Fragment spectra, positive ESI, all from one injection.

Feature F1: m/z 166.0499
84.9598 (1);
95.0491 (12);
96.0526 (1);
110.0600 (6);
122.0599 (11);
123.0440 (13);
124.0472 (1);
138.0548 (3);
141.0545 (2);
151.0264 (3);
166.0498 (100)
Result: Formula C8H7NO3, ion [M+H]+. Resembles Coixol (COc1ccc2[nH]c(=O)oc2c1) but not peak for peak; possibly an isomer. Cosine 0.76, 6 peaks. RT 129 s.
Fragment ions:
- 166.0498 = C8H8NO3+ precursor
- 151.0264 = C7H5NO3+•
- 138.0548 = C7H8NO2+
- 123.0440 = C7H7O2+
- 122.0599 = C7H8NO+
- 110.0600 = C6H8NO+
- 95.0491 = C6H7O+

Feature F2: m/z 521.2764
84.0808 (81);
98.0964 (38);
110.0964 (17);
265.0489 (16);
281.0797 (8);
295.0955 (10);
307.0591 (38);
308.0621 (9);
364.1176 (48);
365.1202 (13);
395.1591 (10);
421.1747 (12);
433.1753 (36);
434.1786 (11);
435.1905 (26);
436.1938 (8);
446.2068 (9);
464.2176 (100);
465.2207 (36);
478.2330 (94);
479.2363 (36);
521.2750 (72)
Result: Likely formula C29H36N4O5 ([M+H]+, ion C29H37N4O5+). RT 130 s.
Fragment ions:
- 521.2750 = C29H37N4O5+ precursor
- 478.2330 = C27H32N3O5+
- 464.2176 = C26H30N3O5+
- 446.2068 = C26H28N3O4+
- 435.1905 = C25H27N2O5+
- 433.1753 = C25H25N2O5+
- 421.1747 = C24H25N2O5+
- 395.1591 = C22H23N2O5+
- 364.1176 = C21H18NO5+
- 307.0591 = C18H11O5+
- 295.0955 = C18H15O4+
- 265.0489 = C16H9O4+
- 110.0964 = C7H12N+
- 98.0964 = C6H12N+
- 84.0808 = C5H10N+

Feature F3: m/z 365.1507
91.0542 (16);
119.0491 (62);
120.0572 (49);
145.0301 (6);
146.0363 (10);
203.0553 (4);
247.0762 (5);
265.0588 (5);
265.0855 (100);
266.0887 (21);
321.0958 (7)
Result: No confident match or formula. RT 131 s.

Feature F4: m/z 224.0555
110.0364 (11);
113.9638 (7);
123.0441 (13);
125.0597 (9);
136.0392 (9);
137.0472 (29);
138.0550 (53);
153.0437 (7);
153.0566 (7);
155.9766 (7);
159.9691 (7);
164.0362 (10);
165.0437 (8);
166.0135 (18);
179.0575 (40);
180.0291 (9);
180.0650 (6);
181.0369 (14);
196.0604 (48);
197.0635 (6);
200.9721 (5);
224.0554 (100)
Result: Ion formula probably C10H10NO5+. RT 135 s.
Fragment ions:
- 224.0554 = C10H10NO5+ precursor
- 196.0604 = C9H10NO4+
- 181.0369 = C8H7NO4+•
- 180.0650 = C9H10NO3+
- 180.0291 = C8H6NO4+
- 179.0575 = C9H9NO3+•
- 166.0135 = C7H4NO4+
- 138.0550 = C7H8NO2+
- 137.0472 = C7H7NO2+•
- 136.0392 = C7H6NO2+
- 125.0597 = C7H9O2+
- 123.0441 = C7H7O2+
- 110.0364 = C6H6O2+•

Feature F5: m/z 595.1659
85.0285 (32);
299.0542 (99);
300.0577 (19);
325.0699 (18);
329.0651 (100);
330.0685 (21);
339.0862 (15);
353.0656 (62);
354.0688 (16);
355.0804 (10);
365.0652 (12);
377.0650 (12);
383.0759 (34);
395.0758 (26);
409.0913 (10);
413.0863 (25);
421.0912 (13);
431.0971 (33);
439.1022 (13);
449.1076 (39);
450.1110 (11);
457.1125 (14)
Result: Ion formula C27H31O15+; adduct and structure open. Likely class: Flavonoids. RT 136 s.
Fragment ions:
- 457.1125 = C23H21O10+
- 449.1076 = C21H21O11+
- 431.0971 = C21H19O10+
- 413.0863 = C21H17O9+
- 383.0759 = C20H15O8+
- 355.0804 = C19H15O7+
- 353.0656 = C19H13O7+
- 339.0862 = C19H15O6+
- 329.0651 = C17H13O7+
- 325.0699 = C18H13O6+
- 299.0542 = C16H11O6+
- 85.0285 = C4H5O2+

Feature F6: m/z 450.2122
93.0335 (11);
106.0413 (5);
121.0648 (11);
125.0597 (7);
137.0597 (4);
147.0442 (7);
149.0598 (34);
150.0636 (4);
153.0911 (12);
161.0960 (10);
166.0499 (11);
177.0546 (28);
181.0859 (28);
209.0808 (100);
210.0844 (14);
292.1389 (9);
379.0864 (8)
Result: Likely formula C23H28O8 ([M+NH4]+, ion C23H32NO8+). RT 141 s.
Fragment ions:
- 292.1389 = C12H22NO7+
- 209.0808 = C11H13O4+
- 181.0859 = C10H13O3+
- 177.0546 = C10H9O3+
- 166.0499 = C8H8NO3+
- 161.0960 = C11H13O+
- 153.0911 = C9H13O2+
- 149.0598 = C9H9O2+
- 147.0442 = C9H7O2+
- 137.0597 = C8H9O2+
- 125.0597 = C7H9O2+
- 121.0648 = C8H9O+
- 93.0335 = C6H5O+

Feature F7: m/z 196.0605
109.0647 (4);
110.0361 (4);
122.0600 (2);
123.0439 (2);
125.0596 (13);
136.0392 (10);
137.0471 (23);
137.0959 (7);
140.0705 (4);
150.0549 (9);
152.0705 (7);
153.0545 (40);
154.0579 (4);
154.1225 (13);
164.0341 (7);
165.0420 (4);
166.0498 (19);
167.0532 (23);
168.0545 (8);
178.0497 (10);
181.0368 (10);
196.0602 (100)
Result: Ion formula C9H10NO4+; adduct and structure open. RT 141 s.
Fragment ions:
- 196.0602 = C9H10NO4+ precursor
- 181.0368 = C8H7NO4+•
- 178.0497 = C9H8NO3+
- 166.0498 = C8H8NO3+
- 164.0341 = C8H6NO3+
- 153.0545 = C8H9O3+
- 152.0705 = C8H10NO2+
- 150.0549 = C8H8NO2+
- 140.0705 = C7H10NO2+
- 137.0471 = C7H7NO2+•
- 136.0392 = C7H6NO2+
- 125.0596 = C7H9O2+
- 123.0439 = C7H7O2+
- 122.0600 = C7H8NO+
- 110.0361 = C6H6O2+•
- 109.0647 = C7H9O+

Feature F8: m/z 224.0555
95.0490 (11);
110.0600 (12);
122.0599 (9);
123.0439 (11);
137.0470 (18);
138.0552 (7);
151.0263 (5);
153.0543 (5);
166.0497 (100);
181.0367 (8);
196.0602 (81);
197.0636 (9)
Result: Ion formula C10H10NO5+; adduct and structure open. RT 141 s.
Fragment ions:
- 196.0602 = C9H10NO4+
- 166.0497 = C8H8NO3+
- 153.0543 = C8H9O3+
- 138.0552 = C7H8NO2+
- 137.0470 = C7H7NO2+•
- 123.0439 = C7H7O2+
- 122.0599 = C7H8NO+
- 110.0600 = C6H8NO+
- 95.0490 = C6H7O+

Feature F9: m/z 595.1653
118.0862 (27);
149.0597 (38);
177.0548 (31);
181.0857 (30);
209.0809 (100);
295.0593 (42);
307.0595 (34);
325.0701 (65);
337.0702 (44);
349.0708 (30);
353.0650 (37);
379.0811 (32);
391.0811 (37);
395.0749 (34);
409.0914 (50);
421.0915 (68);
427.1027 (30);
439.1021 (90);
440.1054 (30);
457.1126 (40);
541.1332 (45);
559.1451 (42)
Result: Ion formula C27H31O15+; adduct and structure open. RT 142 s.
Fragment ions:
- 559.1451 = C27H27O13+
- 541.1332 = C27H25O12+
- 457.1126 = C23H21O10+
- 427.1027 = C22H19O9+
- 353.0650 = C19H13O7+
- 337.0702 = C19H13O6+
- 325.0701 = C18H13O6+
- 307.0595 = C18H11O5+
- 295.0593 = C17H11O5+
- 209.0809 = C11H13O4+
- 181.0857 = C10H13O3+
- 177.0548 = C10H9O3+
- 149.0597 = C9H9O2+

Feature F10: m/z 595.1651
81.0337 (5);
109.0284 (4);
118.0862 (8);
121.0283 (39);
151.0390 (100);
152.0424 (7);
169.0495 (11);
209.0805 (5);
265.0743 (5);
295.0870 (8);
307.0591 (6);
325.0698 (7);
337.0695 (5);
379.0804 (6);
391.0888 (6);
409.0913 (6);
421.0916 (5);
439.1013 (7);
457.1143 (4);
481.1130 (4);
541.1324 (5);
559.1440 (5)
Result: Ion formula C27H31O15+; adduct and structure open. RT 147 s.
Fragment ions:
- 559.1440 = C27H27O13+
- 541.1324 = C27H25O12+
- 481.1130 = C25H21O10+
- 457.1143 = C23H21O10+
- 391.0888 = C15H19O12+
- 337.0695 = C19H13O6+
- 325.0698 = C18H13O6+
- 307.0591 = C18H11O5+
- 209.0805 = C11H13O4+
- 169.0495 = C8H9O4+
- 151.0390 = C8H7O3+
- 121.0283 = C7H5O2+
- 109.0284 = C6H5O2+
- 81.0337 = C5H5O+

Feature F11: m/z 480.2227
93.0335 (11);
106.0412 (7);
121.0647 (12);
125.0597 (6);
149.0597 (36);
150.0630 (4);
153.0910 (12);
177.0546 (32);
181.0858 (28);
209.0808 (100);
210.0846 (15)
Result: Likely formula C24H30O9 ([M+NH4]+, ion C24H34NO9+). RT 148 s.
Fragment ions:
- 209.0808 = C11H13O4+
- 181.0858 = C10H13O3+
- 177.0546 = C10H9O3+
- 153.0910 = C9H13O2+
- 149.0597 = C9H9O2+
- 125.0597 = C7H9O2+
- 121.0647 = C8H9O+
- 93.0335 = C6H5O+

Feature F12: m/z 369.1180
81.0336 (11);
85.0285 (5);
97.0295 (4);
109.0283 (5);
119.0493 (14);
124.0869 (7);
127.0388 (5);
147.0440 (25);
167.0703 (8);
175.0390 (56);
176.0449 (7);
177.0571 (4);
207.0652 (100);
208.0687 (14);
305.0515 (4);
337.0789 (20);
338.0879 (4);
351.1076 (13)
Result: Ion formula C17H21O9+; adduct and structure open. Likely class: Cinnamic acids and derivatives. RT 151 s.
Fragment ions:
- 351.1076 = C17H19O8+
- 207.0652 = C11H11O4+
- 175.0390 = C10H7O3+
- 167.0703 = C9H11O3+
- 147.0440 = C9H7O2+
- 127.0388 = C6H7O3+
- 119.0493 = C8H7O+
- 109.0283 = C6H5O2+
- 85.0285 = C4H5O2+
- 81.0336 = C5H5O+

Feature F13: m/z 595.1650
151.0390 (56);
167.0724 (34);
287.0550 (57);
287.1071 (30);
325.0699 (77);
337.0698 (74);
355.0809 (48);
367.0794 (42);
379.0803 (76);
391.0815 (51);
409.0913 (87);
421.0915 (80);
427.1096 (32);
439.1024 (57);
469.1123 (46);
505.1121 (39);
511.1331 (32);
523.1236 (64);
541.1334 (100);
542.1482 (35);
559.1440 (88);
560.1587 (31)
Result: Ion formula C27H31O15+; adduct and structure open. RT 156 s.
Fragment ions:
- 559.1440 = C27H27O13+
- 541.1334 = C27H25O12+
- 523.1236 = C27H23O11+
- 505.1121 = C27H21O10+
- 469.1123 = C24H21O10+
- 427.1096 = C15H23O14+
- 367.0794 = C20H15O7+
- 355.0809 = C19H15O7+
- 337.0698 = C19H13O6+
- 325.0699 = C18H13O6+
- 287.1071 = C20H15O2+
- 287.0550 = C15H11O6+
- 151.0390 = C8H7O3+

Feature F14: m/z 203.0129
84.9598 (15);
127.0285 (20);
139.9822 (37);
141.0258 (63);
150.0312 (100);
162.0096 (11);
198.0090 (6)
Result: Unassigned. RT 157 s.

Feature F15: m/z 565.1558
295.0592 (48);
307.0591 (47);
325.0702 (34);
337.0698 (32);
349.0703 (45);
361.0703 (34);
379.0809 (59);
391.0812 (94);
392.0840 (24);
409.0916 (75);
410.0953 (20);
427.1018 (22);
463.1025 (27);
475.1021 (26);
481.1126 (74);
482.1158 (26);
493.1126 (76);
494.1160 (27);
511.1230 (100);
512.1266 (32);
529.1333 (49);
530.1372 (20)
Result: Schaftoside, O=c1cc(-c2ccc(O)cc2)oc2c(C3OCC(O)C(O)C3O)c(O)c(C3OC(CO)C(O)C(O)C3O)c(O)c12 or a close isomer (C26H28O14, [M+H]+). RT 158 s.
Candidates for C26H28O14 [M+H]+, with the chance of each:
- Schaftoside, O=c1cc(-c2ccc(O)cc2)oc2c(C3OCC(O)C(O)C3O)c(O)c(C3OC(CO)C(O)C(O)C3O)c(O)c12 0.12
- Isoschaftoside, O=c1cc(-c2ccc(O)cc2)oc2c(C3OC(CO)C(O)C(O)C3O)c(O)c(C3OCC(O)C(O)C3O)c(O)c12 0.08
- O=c1c(C2OCC(O)C(O)C2O)c(-c2ccc(O)cc2)oc2cc(O)c(C3OC(CO)C(O)C(O)C3O)c(O)c12 0.04
- none of these 0.76
Fragment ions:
- 529.1333 = C26H25O12+
- 511.1230 = C26H23O11+
- 493.1126 = C26H21O10+
- 481.1126 = C25H21O10+
- 475.1021 = C26H19O9+
- 463.1025 = C25H19O9+
- 427.1018 = C22H19O9+
- 337.0698 = C19H13O6+
- 325.0702 = C18H13O6+
- 307.0591 = C18H11O5+
- 295.0592 = C17H11O5+

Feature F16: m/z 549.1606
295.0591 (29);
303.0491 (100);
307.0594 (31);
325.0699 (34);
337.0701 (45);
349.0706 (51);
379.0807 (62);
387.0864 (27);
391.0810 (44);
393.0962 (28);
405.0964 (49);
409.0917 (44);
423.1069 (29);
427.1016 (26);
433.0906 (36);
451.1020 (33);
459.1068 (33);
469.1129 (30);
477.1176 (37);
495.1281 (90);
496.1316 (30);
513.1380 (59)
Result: Likely formula C26H28O13 ([M+H]+, ion C26H29O13+). RT 161 s.
Candidates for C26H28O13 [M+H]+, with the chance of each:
- CC1OC(c2c(O)c(C3OCC(O)C(O)C3O)c3oc(-c4ccc(O)cc4)cc(=O)c3c2O)C(O)C(O)C1O (in silico) 0.07
- CC1OC(c2c(O)c(C3OCC(O)C(O)C3O)c(O)c3c(=O)cc(-c4ccc(O)cc4)oc23)C(O)C(O)C1O (in silico) 0.03
- none of these 0.90
Fragment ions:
- 513.1380 = C26H25O11+
- 495.1281 = C26H23O10+
- 477.1176 = C26H21O9+
- 469.1129 = C24H21O10+
- 459.1068 = C26H19O8+
- 451.1020 = C24H19O9+
- 433.0906 = C24H17O8+
- 427.1016 = C22H19O9+
- 423.1069 = C23H19O8+
- 405.0964 = C23H17O7+
- 387.0864 = C23H15O6+
- 337.0701 = C19H13O6+
- 325.0699 = C18H13O6+
- 307.0594 = C18H11O5+
- 303.0491 = C15H11O7+
- 295.0591 = C17H11O5+

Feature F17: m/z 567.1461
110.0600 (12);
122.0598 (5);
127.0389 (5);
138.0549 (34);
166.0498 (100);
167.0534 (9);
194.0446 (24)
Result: No annotation. RT 163 s.

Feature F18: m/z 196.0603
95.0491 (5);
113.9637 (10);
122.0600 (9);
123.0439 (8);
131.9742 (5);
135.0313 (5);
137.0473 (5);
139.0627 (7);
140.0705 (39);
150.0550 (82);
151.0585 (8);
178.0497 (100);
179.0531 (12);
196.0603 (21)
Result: Likely formula C9H9NO4 ([M+H]+, ion C9H10NO4+). RT 168 s.
Candidates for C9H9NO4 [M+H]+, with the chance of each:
- 2-Hydroxy-7-methoxy-2H-1,4-benzoxazin-3(4H)-one, COc1ccc2c(c1)OC(O)C(=O)N2 0.42
- none of these 0.58
Fragment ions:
- 196.0603 = C9H10NO4+ precursor
- 178.0497 = C9H8NO3+
- 150.0550 = C8H8NO2+
- 140.0705 = C7H10NO2+
- 123.0439 = C7H7O2+
- 122.0600 = C7H8NO+
- 95.0491 = C6H7O+

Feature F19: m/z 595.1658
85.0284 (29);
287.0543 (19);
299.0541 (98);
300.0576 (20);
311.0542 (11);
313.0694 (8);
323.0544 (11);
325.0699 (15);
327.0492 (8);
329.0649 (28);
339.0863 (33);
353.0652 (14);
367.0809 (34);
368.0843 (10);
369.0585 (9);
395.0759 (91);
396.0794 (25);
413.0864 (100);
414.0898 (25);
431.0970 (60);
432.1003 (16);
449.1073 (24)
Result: Ion formula C27H31O15+; adduct and structure open. RT 168 s.
Fragment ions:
- 449.1073 = C21H21O11+
- 431.0970 = C21H19O10+
- 413.0864 = C21H17O9+
- 369.0585 = C19H13O8+
- 367.0809 = C20H15O7+
- 353.0652 = C19H13O7+
- 339.0863 = C19H15O6+
- 329.0649 = C17H13O7+
- 327.0492 = C17H11O7+
- 325.0699 = C18H13O6+
- 323.0544 = C18H11O6+
- 313.0694 = C17H13O6+
- 311.0542 = C17H11O6+
- 299.0541 = C16H11O6+
- 287.0543 = C15H11O6+
- 85.0284 = C4H5O2+

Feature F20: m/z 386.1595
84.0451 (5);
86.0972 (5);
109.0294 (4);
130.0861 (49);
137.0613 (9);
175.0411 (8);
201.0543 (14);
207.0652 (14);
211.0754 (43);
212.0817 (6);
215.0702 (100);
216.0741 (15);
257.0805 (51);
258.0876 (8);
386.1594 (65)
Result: No confident match or formula. RT 169 s.

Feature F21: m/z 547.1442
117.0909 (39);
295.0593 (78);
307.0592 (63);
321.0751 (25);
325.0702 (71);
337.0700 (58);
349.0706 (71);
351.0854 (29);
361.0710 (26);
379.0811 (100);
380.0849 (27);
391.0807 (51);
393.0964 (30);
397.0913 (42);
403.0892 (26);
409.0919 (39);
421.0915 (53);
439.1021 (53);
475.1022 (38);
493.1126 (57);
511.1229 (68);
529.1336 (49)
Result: Ion formula C26H27O13+; adduct and structure open. RT 170 s.
Fragment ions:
- 529.1336 = C26H25O12+
- 511.1229 = C26H23O11+
- 493.1126 = C26H21O10+
- 475.1022 = C26H19O9+
- 439.1021 = C23H19O9+
- 421.0915 = C23H17O8+
- 409.0919 = C22H17O8+
- 403.0892 = C16H19O12+
- 397.0913 = C21H17O8+
- 393.0964 = C22H17O7+
- 379.0811 = C21H15O7+
- 351.0854 = C20H15O6+
- 349.0706 = C20H13O6+
- 337.0700 = C19H13O6+
- 325.0702 = C18H13O6+
- 321.0751 = C19H13O5+
- 307.0592 = C18H11O5+
- 295.0593 = C17H11O5+
- 117.0909 = C6H13O2+

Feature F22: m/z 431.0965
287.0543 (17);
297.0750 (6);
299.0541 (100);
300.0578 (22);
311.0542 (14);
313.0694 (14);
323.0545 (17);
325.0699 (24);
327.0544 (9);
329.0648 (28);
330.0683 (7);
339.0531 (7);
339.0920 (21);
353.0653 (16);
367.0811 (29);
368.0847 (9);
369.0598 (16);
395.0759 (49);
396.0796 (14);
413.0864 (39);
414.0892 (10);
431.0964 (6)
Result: Level 3: related to the [M+H-H2O]+ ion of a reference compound, O=C1c2c(O)cc(O)cc2OC(c2ccc(O)c(OC3OC(CO)C(O)C(O)C3O)c2)C1O, with -H2O (-18.0106 Da). Ion formula C21H19O10+. The link is tentative. Possibly an in-source product of F19. RT 170 s.
Fragment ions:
- 431.0964 = C21H19O10+ precursor
- 413.0864 = C21H17O9+
- 395.0759 = C21H15O8+
- 367.0811 = C20H15O7+
- 353.0653 = C19H13O7+
- 329.0648 = C17H13O7+
- 325.0699 = C18H13O6+
- 313.0694 = C17H13O6+
- 311.0542 = C17H11O6+
- 299.0541 = C16H11O6+
- 297.0750 = C17H13O5+
- 287.0543 = C15H11O6+

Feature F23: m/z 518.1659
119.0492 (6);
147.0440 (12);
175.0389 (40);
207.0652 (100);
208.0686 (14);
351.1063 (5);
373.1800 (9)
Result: Ion formula C25H28NO11+; adduct and structure open. Likely class: Organooxygen compounds. RT 171 s.
Fragment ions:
- 351.1063 = C17H19O8+
- 207.0652 = C11H11O4+
- 175.0389 = C10H7O3+
- 147.0440 = C9H7O2+
- 119.0492 = C8H7O+

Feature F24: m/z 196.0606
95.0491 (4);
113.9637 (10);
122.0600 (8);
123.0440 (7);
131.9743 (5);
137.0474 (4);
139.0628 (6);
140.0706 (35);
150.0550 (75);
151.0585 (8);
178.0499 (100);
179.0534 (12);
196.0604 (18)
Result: Ion formula C9H10NO4+; adduct and structure open. RT 175 s.
Fragment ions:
- 196.0604 = C9H10NO4+ precursor
- 178.0499 = C9H8NO3+
- 150.0550 = C8H8NO2+
- 140.0706 = C7H10NO2+
- 123.0440 = C7H7O2+
- 122.0600 = C7H8NO+
- 95.0491 = C6H7O+

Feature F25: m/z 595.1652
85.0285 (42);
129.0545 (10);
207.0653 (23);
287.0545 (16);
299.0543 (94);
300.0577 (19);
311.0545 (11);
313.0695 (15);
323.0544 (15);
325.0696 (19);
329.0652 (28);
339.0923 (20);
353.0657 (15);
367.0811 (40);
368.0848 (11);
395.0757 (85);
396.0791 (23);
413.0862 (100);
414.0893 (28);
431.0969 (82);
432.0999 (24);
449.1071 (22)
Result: Ion formula C27H31O15+; adduct and structure open. RT 176 s.
Fragment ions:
- 449.1071 = C21H21O11+
- 431.0969 = C21H19O10+
- 413.0862 = C21H17O9+
- 367.0811 = C20H15O7+
- 353.0657 = C19H13O7+
- 339.0923 = C12H19O11+
- 329.0652 = C17H13O7+
- 325.0696 = C18H13O6+
- 323.0544 = C18H11O6+
- 313.0695 = C17H13O6+
- 311.0545 = C17H11O6+
- 299.0543 = C16H11O6+
- 287.0545 = C15H11O6+
- 207.0653 = C11H11O4+
- 129.0545 = C6H9O3+
- 85.0285 = C4H5O2+

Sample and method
Organism or sample type: Zea mays
Acquired on: Q-Exactive
Preparation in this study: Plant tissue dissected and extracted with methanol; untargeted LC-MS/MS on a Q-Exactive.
Treatment: untreated control
Material: corn plant tissue
Extract: methanol
Data set: Corn-Bacillus Interaction V
Tags: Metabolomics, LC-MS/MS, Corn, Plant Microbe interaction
